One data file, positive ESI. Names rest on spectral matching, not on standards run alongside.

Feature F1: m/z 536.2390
217.082:999 (C8H13N2O5+)
104.053:669 (C4H10NS+)
189.070:478 (C15H9+)
261.091:387
171.113:379 (C8H15N2O2+)
302.153:358 (C13H24N3O3S+)
235.092:345 (C8H15N2O6+)
113.071:324 (C5H9N2O+)
161.074:292 (C6H13N2OS+)
233.095:267
318.110:240 (C12H20N3O5S+)
431.196:205 (C18H31N4O6S+ (loss of C3H7NO3))
536.237:185 (C21H38N5O9S+ precursor)
403.199:151
106.050:138 (C3H8NO3+)
405.145:123
284.161:117
199.074:116
257.132:116
423.153:110 (C15H27N4O8S+ (loss of C6H11NO))
432.202:109
366.134:108
86.096:90 (C5H12N+)
262.095:80
105.054:79
348.127:77
143.116:73
188.074:72 (C8H14NO2S+)
Result: C21H38N5O9S+; most likely C21H37N5O9S as [M+H]+. No structure assigned. Class: Polypeptides. It comes off at 134 s.

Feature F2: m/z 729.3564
729.357:999 (C34H49N8O10+ precursor)
227.113:383
356.156:295
124.085:169
566.290:137 (C25H40N7O8+ (loss of C9H9NO2))
261.124:114
136.078:85
654.321:80 (C32H44N7O8+ (loss of C2H5NO2))
469.235:76
626.339:64
338.136:60
712.356:59 (C34H48N8O9+•)
491.264:55
281.126:50
242.131:49
711.343:46 (C34H47N8O9+ (loss of H2O))
422.200:45
567.292:45
475.259:44
270.126:41 (C20H16N+)
503.246:41
Result: C34H49N8O10+; most likely C34H48N8O10 as [M+H]+. No structure assigned. Class: Polypeptides. It comes off at 137 s.

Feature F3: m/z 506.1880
188.071:999 (C11H10NO2+)
159.091:412 (C10H11N2+)
173.055:408 (C6H9N2O4+)
102.055:372 (C4H8NO2+)
145.060:345 (C5H9N2O3+)
205.098:301 (C11H13N2O2+)
146.058:235 (C7H6N4+•)
316.126:196
270.124:192 (C15H16N3O2+)
302.098:187 (C11H16N3O7+)
189.074:178
187.072:168 (C7H11N2O4+)
130.053:108
127.050:90 (C5H7N2O2+)
84.045:80 (C4H6NO+)
170.046:78
206.102:75
132.083:72
267.060:67 (C11H11N2O6+)
274.103:62 (C10H16N3O6+)
271.127:59
160.096:56
147.066:54
85.040:50 (C3H5N2O+)
317.133:44 (C13H21N2O7+ (loss of C9H7N3O2))
284.088:43 (C11H14N3O6+)
256.092:42 (C10H14N3O5+)
128.051:40
Result: C22H28N5O9+; most likely C22H27N5O9 as [M+H]+. No structure assigned. Class: Polypeptides. It comes off at 161 s.
Candidates for C22H27N5O9 [M+H]+, with the chance of each: NC(CC(=O)O)C(=O)NCC(=O)NC(CCC(=O)O)C(=O)NC(Cc1c[nH]c2ccccc12)C(=O)O (in silico) 0.21 | something else 0.79

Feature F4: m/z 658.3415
341.146:999
212.103:931 (C9H14N3O3+)
440.214:745
324.120:401
326.171:239
195.076:239 (C9H11N2O3+)
423.188:229
658.339:229 (C28H48N7O11+ precursor)
539.284:228
227.102:219
342.148:198
441.215:184
282.107:107
540.289:98
213.106:93
544.300:92
184.108:91 (C8H14N3O2+)
412.219:85
323.135:79 (C14H19N4O5+)
306.107:78
395.193:77
425.238:77
325.119:76
229.117:76 (C10H17N2O4+)
307.094:72
219.133:65
199.106:64
336.157:59
Result: C28H48N7O11+; most likely C28H47N7O11 as [M+H]+. No structure assigned. Class: Carboxylic acids and derivatives. It comes off at 163 s.
Candidates for C28H47N7O11 [M+H]+, with the chance of each: CC(C)C(NC(=O)C(CCC(=O)O)NC(=O)C1CCCN1C(=O)C(N)CC(N)=O)C(=O)NC(C(=O)NC(C(=O)O)C(C)O)C(C)C (in silico) 0.19 | something else 0.81

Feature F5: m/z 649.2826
649.282:999 (C29H41N6O11+ precursor)
120.080:491 (C8H10N+)
294.181:270 (C15H24N3O3+)
147.112:231 (C6H15N2O2+)
129.102:170
130.087:130 (C6H12NO2+)
356.108:108
102.055:96 (C4H8NO2+)
227.067:82
405.213:68
84.081:56 (C5H10N+)
295.187:49
231.113:48 (C13H15N2O2+)
423.219:48
199.072:39
328.115:38
121.083:38
276.169:37
181.060:35 (C8H9N2O3+)
357.112:26
338.099:24 (C14H16N3O7+)
245.079:24
130.053:24
131.090:23
103.056:22
406.215:19
148.116:19
213.123:17
Result: C29H41N6O11+; most likely C29H40N6O11 as [M+H]+. No structure assigned. It comes off at 168 s.
Candidates for C29H40N6O11 [M+H]+, with the chance of each: NCCCCC(NC(=O)C(Cc1ccccc1)NC(=O)C(CCC(=O)O)NC(=O)C(CC(=O)O)NC(=O)C1CCC(=O)N1)C(=O)O (in silico) 0.22 | something else 0.78

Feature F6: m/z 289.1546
121.064:999 (C8H9O+ (loss of C8H12N2O2))
151.087:474 (C8H11N2O+ (loss of C8H10O2))
289.155:396 (C16H21N2O3+ precursor)
169.097:287 (C8H13N2O2+ (loss of C8H8O))
271.144:185 (C16H19N2O2+ (loss of H2O))
109.077:183 (C6H9N2+ (loss of C10H12O3))
103.055:163 (C8H7+ (loss of C8H14N2O3))
129.101:142
229.134:136 (C14H17N2O+ (loss of C2H4O2))
120.080:118 (C8H10N+ (loss of C8H11NO3))
122.067:107
86.096:72 (C5H12N+)
93.071:61
91.055:59 (C7H7+ (loss of C9H14N2O3))
70.066:52
214.159:43 (C15H20N+ (loss of CHNO3))
132.101:42 (C6H14NO2+ (loss of C10H7NO))
131.027:38
230.136:38
110.076:37
84.082:35
170.099:35
132.011:34
272.150:32
Result: Best formula C16H20N2O3 as [M+H]+; not identified further. It comes off at 176 s.

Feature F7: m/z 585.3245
326.171:999 (C15H24N3O5+)
213.087:784
260.160:457 (C11H22N3O4+)
185.092:408 (C8H13N2O3+)
147.076:367 (C5H11N2O3+)
439.255:250 (C21H35N4O6+ (loss of C5H10N2O3))
86.097:234 (C5H12N+)
327.174:175
585.324:166 (C26H45N6O9+ precursor)
196.060:145 (C9H10NO4+)
298.177:111 (C14H24N3O4+)
130.049:98 (C5H8NO3+)
308.160:93 (C15H22N3O4+)
214.090:93
211.144:84 (C11H19N2O2+)
183.148:75 (C10H19N2O+)
440.258:69
411.260:63
261.163:60
199.180:58 (C11H23N2O+)
171.076:46 (C7H11N2O3+)
186.095:39
470.295:37
Result: C26H45N6O9+; most likely C26H44N6O9 as [M+H]+. No structure assigned. Class: Polypeptides. It comes off at 192 s.

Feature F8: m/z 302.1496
159.091:999 (C10H11N2+ (loss of C6H9NO3))
132.080:384 (C9H10N+ (loss of C7H10N2O3))
170.059:211 (C11H8NO+ (loss of C5H12N2O2))
130.064:168
160.093:117
144.080:99 (C10H10N+ (loss of C6H10N2O3))
114.054:92
142.064:77
116.069:68
115.054:52
285.124:46 (C16H17N2O3+ (loss of NH3))
133.084:44
125.072:37
Result: Tentative: trp-pro (C16H19N3O3, [M+H]+), c1cccc2c(CC(N)C(=O)N3CCCC3C(=O)O)c[nH]c12, or a close isomer. (Carboxylic acids and derivatives). It comes off at 194 s.

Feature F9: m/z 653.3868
310.211:999 (C16H28N3O3+)
197.128:846 (C10H17N2O2+)
211.144:555 (C11H19N2O2+)
538.323:512 (C26H44N5O7+ (loss of C5H9NO2))
653.388:436 (C31H53N6O9+ precursor)
409.280:434
439.252:395
183.149:384 (C10H19N2O+)
169.133:305 (C9H17N2O+)
227.104:215
229.119:210
381.288:202
116.070:189 (C5H10NO2+)
539.327:178
391.196:165
427.218:152 (C19H31N4O7+)
554.322:140
311.214:135
409.208:132 (C19H29N4O6+)
280.165:124 (C14H22N3O3+)
540.304:118
86.097:116 (C5H12N+)
410.283:106
209.091:103 (C10H13N2O3+)
510.328:102 (C25H44N5O6+ (loss of C6H9NO3))
70.066:93 (C4H8N+)
440.259:92 (C18H38N3O9+)
199.107:89 (C9H15N2O3+)
Result: C31H53N6O9+; most likely C31H52N6O9 as [M+H]+. No structure assigned. It comes off at 223 s.

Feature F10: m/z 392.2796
374.270:999 (C23H36NO3+ (loss of H2O))
392.280:903 (C23H38NO4+ precursor)
375.272:241
346.271:76 (C22H36NO2+ (loss of CH2O2))
262.180:75 (C16H24NO2+ (loss of C7H14O2))
376.275:48
Result: The ion is C23H38NO4+. It comes off at 320 s.

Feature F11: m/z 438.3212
438.322:999 (C25H44NO5+ precursor)
114.055:654 (C5H8NO2+)
392.315:205 (C24H42NO3+ (loss of CH2O2))
307.264:101 (C20H35O2+ (loss of C5H9NO3))
393.321:97 (C24H43NO3+•)
420.314:69
195.079:43 (C14H11O+)
436.343:41
142.088:40
224.163:40 (C13H22NO2+)
394.320:38
140.069:37 (C7H10NO2+)
139.048:33
251.241:32
436.310:31
Result: C25H44NO5+ fits the precursor and fragments; [M+H]+ of C25H43NO5. Structure not assigned. It comes off at 354 s.

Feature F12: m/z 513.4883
257.248:999 (C16H33O2+)
239.237:465 (C16H31O+)
275.259:272 (C16H35O3+)
258.252:212
109.100:135 (C8H13+)
240.238:114
85.102:100 (C6H13+)
95.085:97 (C7H11+)
123.116:72 (C9H15+)
137.131:70 (C10H17+)
276.263:61
83.086:51 (C6H11+)
97.100:48 (C7H13+)
221.225:43 (C16H29+)
125.133:33
259.249:33
153.124:32
89.062:31
71.086:30
Result: The ion is C32H65O4+. Class: Fatty Acyls. It comes off at 534 s.

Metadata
Source given for the study: food metagenome
MS platform: maXis
Study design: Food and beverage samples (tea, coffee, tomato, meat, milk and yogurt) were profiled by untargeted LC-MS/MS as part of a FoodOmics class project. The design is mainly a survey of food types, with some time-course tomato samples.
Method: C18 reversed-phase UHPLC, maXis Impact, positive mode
Extract: ethanol
Material: beef
Dataset: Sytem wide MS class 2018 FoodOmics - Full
